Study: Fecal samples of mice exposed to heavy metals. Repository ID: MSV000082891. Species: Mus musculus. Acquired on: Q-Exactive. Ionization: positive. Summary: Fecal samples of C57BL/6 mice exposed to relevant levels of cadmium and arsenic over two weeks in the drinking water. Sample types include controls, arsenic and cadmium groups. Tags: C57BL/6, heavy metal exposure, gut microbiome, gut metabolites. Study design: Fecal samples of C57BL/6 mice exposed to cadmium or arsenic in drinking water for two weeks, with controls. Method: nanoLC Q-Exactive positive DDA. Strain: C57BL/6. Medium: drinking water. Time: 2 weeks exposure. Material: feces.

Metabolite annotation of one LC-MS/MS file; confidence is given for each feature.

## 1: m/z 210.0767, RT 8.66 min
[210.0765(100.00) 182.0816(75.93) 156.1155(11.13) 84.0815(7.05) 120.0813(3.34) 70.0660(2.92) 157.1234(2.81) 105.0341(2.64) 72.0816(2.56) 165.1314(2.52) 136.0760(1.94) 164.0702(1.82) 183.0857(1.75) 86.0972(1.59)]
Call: Ion C10H12NO4+, likely [M+H]+ of C10H11NO4; structure open.
Peak assignments: 120.0813 C8H10N+ (loss of C2H2O4); 182.0816 C9H12NO3+ (loss of CO); 210.0765 precursor

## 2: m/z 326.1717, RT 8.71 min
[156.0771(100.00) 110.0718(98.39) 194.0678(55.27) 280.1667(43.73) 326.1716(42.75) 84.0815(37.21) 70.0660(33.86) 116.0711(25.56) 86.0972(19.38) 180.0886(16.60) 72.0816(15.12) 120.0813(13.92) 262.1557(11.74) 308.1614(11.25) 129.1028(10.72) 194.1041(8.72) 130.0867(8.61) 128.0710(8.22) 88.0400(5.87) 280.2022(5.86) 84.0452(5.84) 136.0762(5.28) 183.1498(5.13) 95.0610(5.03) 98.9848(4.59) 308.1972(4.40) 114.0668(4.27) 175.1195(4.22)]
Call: Ion C15H24N3O5+, likely [M+H]+ of C15H23N3O5; structure open. Likely class: Carboxylic acids and derivatives.
Chance of each structure for C15H23N3O5 [M+H]+: O=C(O)CCCCCCCC(=O)NC(Cc1cnc[nH]1)C(=O)O (in silico), p=0.19; something else, p=0.81
Peak assignments: 70.0660 C4H8N+; 72.0816 C4H10N+; 84.0452 C4H6NO+; 84.0815 C5H10N+; 86.0972 C5H12N+; 88.0400 C3H6NO2+; 95.0610 C5H7N2+; 110.0718 C5H8N3+; 114.0668 C4H8N3O+; 116.0711 C5H10NO2+; 120.0813 C8H10N+; 128.0710 C6H10NO2+; 129.1028 C6H13N2O+; 130.0867 C6H12NO2+; 136.0762 C8H10NO+; 156.0771 C6H10N3O2+; 183.1498 C10H19N2O+; 194.1041 C7H16NO5+; 262.1557 C14H20N3O2+ (loss of CH2O2 + H2O); 280.1667 C14H22N3O3+ (loss of CH2O2); 308.1614 C15H22N3O4+ (loss of H2O); 326.1716 precursor

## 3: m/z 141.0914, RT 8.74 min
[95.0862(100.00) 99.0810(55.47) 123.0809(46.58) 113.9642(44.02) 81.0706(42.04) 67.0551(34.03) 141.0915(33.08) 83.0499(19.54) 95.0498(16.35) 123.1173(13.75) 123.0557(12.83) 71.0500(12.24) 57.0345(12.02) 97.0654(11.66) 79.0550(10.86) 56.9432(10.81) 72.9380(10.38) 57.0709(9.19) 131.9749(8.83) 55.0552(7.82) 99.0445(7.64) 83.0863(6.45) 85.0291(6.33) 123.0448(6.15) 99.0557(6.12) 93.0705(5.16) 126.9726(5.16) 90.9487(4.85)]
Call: Ion C8H13O2+, likely [M+H]+ of C8H12O2; structure open.
Peak assignments: 55.0552 C4H7+ (loss of C4H6O2); 57.0345 C3H5O+ (loss of C5H8O); 57.0709 C4H9+ (loss of C4H4O2); 67.0551 C5H7+ (loss of C3H6O2); 71.0500 C4H7O+ (loss of C4H6O); 79.0550 C6H7+ (loss of C2H6O2); 81.0706 C6H9+ (loss of C2H4O2); 83.0499 C5H7O+ (loss of C3H6O); 83.0863 C6H11+ (loss of C2H2O2); 85.0291 C4H5O2+ (loss of C4H8); 93.0705 C7H9+ (loss of CH4O2); 95.0498 C6H7O+ (loss of C2H6O); 95.0862 C7H11+ (loss of CH2O2); 97.0654 C6H9O+ (loss of C2H4O); 99.0445 C5H7O2+ (loss of C3H6); 99.0810 C6H11O+ (loss of C2H2O); 123.0809 C8H11O+ (loss of H2O); 141.0915 precursor
